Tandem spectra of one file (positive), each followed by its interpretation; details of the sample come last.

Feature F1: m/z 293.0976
160.0606 (100, C6H10NO4+ (*CCN(CC(=O)O)CC(=O)O)), 132.0659 (99, C5H10NO3+), 114.0552 (11, C5H8NO2+), 88.0397 (9, C3H6NO2+), 86.0604 (8, C4H8NO+), 74.0604 (5, C3H8NO+), 60.0449 (3, C2H6NO+), 102.0550 (3, C4H8NO2+), 56.0499 (2, C3H6N+)
Assignment: [M+H]+, C10H16N2O8, O=C(O)CN(CCN(CC(=O)O)CC(=O)O)CC(=O)O, EDTA [level 2] Regioisomers cannot be ruled out by MS2. Compound class: Organic acids and derivatives > Carboxylic acids and derivatives. Observed at 71.5 min.

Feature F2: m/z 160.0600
56.0502 (100, C3H6N+), 86.0605 (97, C4H8NO+), 42.0346 (53, C2H4N+), 74.0604 (52, C3H8NO+), 60.0449 (49, C2H6NO+), 114.0550 (24, C5H8NO2+), 132.0652 (24, C5H10NO3+), 45.0343 (21, C2H5O+), 88.0396 (20, C3H6NO2+), 58.0292 (10, C2H4NO+), 102.0550 (10, C4H8NO2+), 101.0470 (5), 44.0501 (4), 59.0134 (3), 55.0420 (3), 70.0654 (3), 58.0655 (2), 104.0710 (2)
Assignment: Ion formula C6H10NO4+; adduct and structure open. Likely class: Carboxylic acids and derivatives. Confidence 0.99. Possibly an in-source product of F1. Observed at 71.5 min.

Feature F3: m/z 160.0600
56.0502 (100, C3H6N+), 86.0605 (97, C4H8NO+), 74.0605 (53, C3H8NO+), 42.0345 (51, C2H4N+), 60.0449 (47, C2H6NO+), 132.0652 (23, C5H10NO3+), 114.0550 (22, C5H8NO2+), 45.0341 (19, C2H5O+), 88.0395 (18, C3H6NO2+), 102.0550 (12, C4H8NO2+), 58.0294 (10, C2H4NO+), 101.0472 (4), 44.0501 (4), 70.0654 (3), 59.0134 (3), 55.0420 (2), 104.0708 (2)
Assignment: Ion formula C6H10NO4+; adduct and structure open. Likely class: Carboxylic acids and derivatives. Confidence 0.99. Observed at 71.5 min.

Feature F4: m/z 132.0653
45.0342 (100, C2H5O+), 56.0499 (90, C3H6N+), 74.0604 (71, C3H8NO+), 42.0344 (62, C2H4N+), 60.0448 (26, C2H6NO+), 86.0602 (13, C4H8NO+), 58.0658 (8, C3H8N+), 88.0388 (3), 102.0542 (3)
Assignment: Ion formula C5H10NO3+; adduct and structure open. Confidence 0.95. Observed at 71.5 min.

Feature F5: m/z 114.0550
56.0500 (100, C3H6N+), 86.0602 (18, C4H8NO+), 58.0292 (16, C2H4NO+), 59.0133 (15, C2H3O2+), 41.0392 (3), 42.0343 (3)
Assignment: Ion formula C5H8NO2+; adduct and structure open. Confidence 0.91. Observed at 71.7 min.

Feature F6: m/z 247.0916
132.0653 (100, C5H10NO3+), 160.0600 (51, C6H10NO4+), 114.0548 (27, C5H8NO2+), 86.0603 (20, C4H8NO+), 74.0606 (17, C3H8NO+), 102.0550 (17, C4H8NO2+), 88.0397 (14, C3H6NO2+), 60.0450 (8, C2H6NO+), 188.0782 (7), 56.0500 (6, C3H6N+), 44.0504 (3), 116.0707 (3), 104.0702 (3), 143.0808 (2)
Assignment: Ion formula C9H15N2O6+; adduct and structure open. Likely class: Carboxylic acids and derivatives. Confidence 1.00. Observed at 71.8 min.
Possible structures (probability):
O=C(O)CN(CO)CCN(CC(=O)O)CC(=O)O as [M+H-H2O]+ 17%
C=[N+](CCN(CC(=O)O)CC(=O)O)CC(=O)O as [M]+ 6%
something else 77%

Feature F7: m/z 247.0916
132.0654 (100, C5H10NO3+), 160.0602 (53, C6H10NO4+), 86.0601 (24, C4H8NO+), 114.0545 (21, C5H8NO2+), 88.0397 (15, C3H6NO2+), 102.0553 (12, C4H8NO2+), 74.0599 (11, C3H8NO+), 56.0500 (8, C3H6N+), 60.0448 (7, C2H6NO+), 116.0705 (6, C5H10NO2+), 188.0782 (4), 158.0440 (2)
Assignment: Ion formula C9H15N2O6+; adduct and structure open. Likely class: Carboxylic acids and derivatives. Confidence 1.00. Observed at 71.8 min.
Possible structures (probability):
O=C(O)CN(CO)CCN(CC(=O)O)CC(=O)O as [M+H-H2O]+ 17%
C=[N+](CCN(CC(=O)O)CC(=O)O)CC(=O)O as [M]+ 6%
something else 77%

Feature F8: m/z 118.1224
58.0655 (100, C3H8N+), 59.0732 (93), 44.0502 (85, C2H6N+), 72.0804 (40, C4H10N+), 45.0343 (27, C2H5O+), 74.0960 (20, C4H12N+), 100.1102 (14), 118.1221 (10, precursor), 70.0655 (8, C4H8N+), 85.0845 (2)
Assignment: [M+H]+ of C6H15NO. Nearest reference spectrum N,N-Diethylethanolamine, OCCN(CC)CC; the fit is partial, so an isomer is as likely. Compound class: Organic nitrogen compounds / Organonitrogen compounds. Observed at 71.9 min.

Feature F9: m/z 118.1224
58.0660 (100, C3H8N+), 59.0729 (100), 44.0500 (58, C2H6N+), 100.1125 (42, C6H14N+), 72.0813 (40, C4H10N+), 118.1233 (28, precursor), 45.0343 (25, C2H5O+), 74.0964 (14, C4H12N+), 72.0434 (7), 96.0825 (3)
Assignment: [M+H]+ of C6H15NO. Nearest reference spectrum N,N-Diethylethanolamine, CCN(CC)CCO; the fit is partial, so an isomer is as likely. (Organic nitrogen compounds / Organonitrogen compounds). Observed at 71.9 min.

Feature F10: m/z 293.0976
160.0605 (100, C6H10NO4+ (*CCN(CC(=O)O)CC(=O)O)), 132.0658 (96, C5H10NO3+), 114.0552 (11, C5H8NO2+), 88.0397 (10, C3H6NO2+), 86.0604 (8, C4H8NO+), 74.0604 (5, C3H8NO+), 60.0450 (3, C2H6NO+), 102.0552 (3, C4H8NO2+)
Assignment: Level 2: EDTA | C10H16N2O8 | [M+H]+ | O=C(O)CN(CCN(CC(=O)O)CC(=O)O)CC(=O)O. Class: Organic acids and derivatives / Carboxylic acids and derivatives. Observed at 72.0 min.

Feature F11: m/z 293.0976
160.0605 (100, C6H10NO4+ (*CCN(CC(=O)O)CC(=O)O)), 132.0658 (99, C5H10NO3+), 114.0553 (11, C5H8NO2+), 88.0398 (10, C3H6NO2+), 86.0604 (8, C4H8NO+), 74.0606 (5, C3H8NO+), 60.0450 (4, C2H6NO+), 102.0552 (3, C4H8NO2+)
Assignment: Putatively EDTA (C10H16N2O8, [M+H]+): O=C(O)CN(CCN(CC(=O)O)CC(=O)O)CC(=O)O A positional isomer or stereoisomer could give the same spectrum. Belongs to Organic acids and derivatives > Carboxylic acids and derivatives. Observed at 72.0 min.

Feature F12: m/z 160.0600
56.0503 (100, C3H6N+), 86.0605 (100, C4H8NO+), 74.0606 (52, C3H8NO+), 60.0450 (51, C2H6NO+), 42.0346 (48, C2H4N+), 132.0652 (22, C5H10NO3+), 114.0550 (21, C5H8NO2+), 45.0344 (21, C2H5O+), 88.0396 (19, C3H6NO2+), 58.0294 (11, C2H4NO+), 102.0551 (9, C4H8NO2+), 101.0472 (4), 44.0504 (4), 70.0655 (3), 59.0132 (3)
Assignment: Ion formula C6H10NO4+; adduct and structure open. Likely class: Carboxylic acids and derivatives. Confidence 0.99. Observed at 72.0 min.

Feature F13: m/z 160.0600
56.0501 (100, C3H6N+), 86.0605 (92, C4H8NO+), 74.0604 (49, C3H8NO+), 42.0345 (45, C2H4N+), 60.0449 (43, C2H6NO+), 114.0551 (21, C5H8NO2+), 45.0342 (19, C2H5O+), 132.0652 (18, C5H10NO3+), 88.0396 (15, C3H6NO2+), 58.0292 (10, C2H4NO+), 102.0552 (9, C4H8NO2+), 101.0473 (4), 44.0502 (3), 70.0657 (2), 59.0134 (2), 55.0419 (2)
Assignment: Ion formula C6H10NO4+; adduct and structure open. Likely class: Carboxylic acids and derivatives. Confidence 0.99. Observed at 72.1 min.

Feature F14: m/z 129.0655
84.0684 (100), 129.0665 (88, precursor), 83.0625 (28), 55.0290 (22, C2H3N2+), 72.0454 (22, C3H6NO+), 67.0427 (20), 42.0334 (14, C2H4N+), 71.0621 (12), 69.0443 (10, C3H5N2+), 44.0481 (9), 56.0496 (6, C3H6N+), 88.0384 (3), 55.0481 (3), 84.1179 (2), 85.0742 (2)
Assignment: Ion formula C5H9N2O2+; adduct and structure open. Confidence 0.99. Observed at 72.1 min.

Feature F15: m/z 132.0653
56.0499 (100, C3H6N+), 45.0342 (93, C2H5O+), 74.0605 (71, C3H8NO+), 42.0345 (58, C2H4N+), 60.0449 (27, C2H6NO+), 86.0603 (6, C4H8NO+), 58.0659 (6, C3H8N+), 102.0555 (3), 88.0395 (3)
Assignment: Ion formula C5H10NO3+; adduct and structure open. Confidence 0.95. Observed at 72.1 min.

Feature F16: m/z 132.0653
56.0499 (100, C3H6N+), 45.0342 (97, C2H5O+), 42.0345 (65, C2H4N+), 74.0602 (58, C3H8NO+), 60.0448 (23, C2H6NO+), 86.0607 (11, C4H8NO+), 58.0653 (3), 88.0392 (2)
Assignment: C5H10NO3+; most likely C5H9NO3 as [M+H]+. No structure assigned. Confidence 0.91. Observed at 72.1 min.
Possible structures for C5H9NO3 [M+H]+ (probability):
3-(2-hydroxyethyl)-1,3-oxazolidin-5-one, O=C1CN(CCO)CO1 6%
2-(1,3-oxazolidin-3-yl)acetic acid, O=C(O)CN1CCOC1 6%
something else 88%

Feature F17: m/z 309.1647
84.0805 (100, C5H10N+), 225.1224 (96, C11H17N2O3+), 128.0698 (47, C6H10NO2+), 130.0845 (42), 81.0338 (29, C5H5O+), 110.0599 (27, C6H8NO+), 273.1431 (20, C12H21N2O5+), 80.0498 (17, C5H6N+), 291.1533 (16, C12H23N2O6+), 98.0576 (11), 255.1351 (11, C12H19N2O4+), 82.0643 (11, C5H8N+), 96.0421 (9), 142.0824 (9), 228.1203 (9), 193.1301 (8), 164.1057 (8, C10H14NO+), 309.1619 (7, precursor), 83.0729 (7), 147.1108 (6), 246.1333 (5), 145.0962 (5), 111.0418 (5), 154.0851 (5), 144.0634 (4), 179.1180 (4), 85.0847 (4), 41.0365 (4), 220.0974 (3), 148.1098 (3), 96.0781 (2), 56.0486 (2), 255.1813 (2), 226.1223 (2), 101.0591 (2)
Assignment: Formula C12H24N2O7, ion [M+H]+. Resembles fructosyl-lysine (C(=O)(CNCCCCC(N)C(=O)O)C(O)C(O)C(O)CO) but not peak for peak; possibly an isomer. Belongs to Organic acids and derivatives / Carboxylic acids and derivatives. Observed at 72.2 min.

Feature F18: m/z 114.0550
56.0499 (100, C3H6N+), 86.0600 (17, C4H8NO+), 59.0134 (14, C2H3O2+), 58.0286 (13, C2H4NO+), 41.0392 (5, C3H5+), 44.0500 (3), 41.0266 (3), 42.0340 (2)
Assignment: Ion formula C5H8NO2+; adduct and structure open. Confidence 0.91. Observed at 72.2 min.

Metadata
Sample origin: Homo sapiens
Mass spectrometer: 6545 Q-TOF LC/MS
Title: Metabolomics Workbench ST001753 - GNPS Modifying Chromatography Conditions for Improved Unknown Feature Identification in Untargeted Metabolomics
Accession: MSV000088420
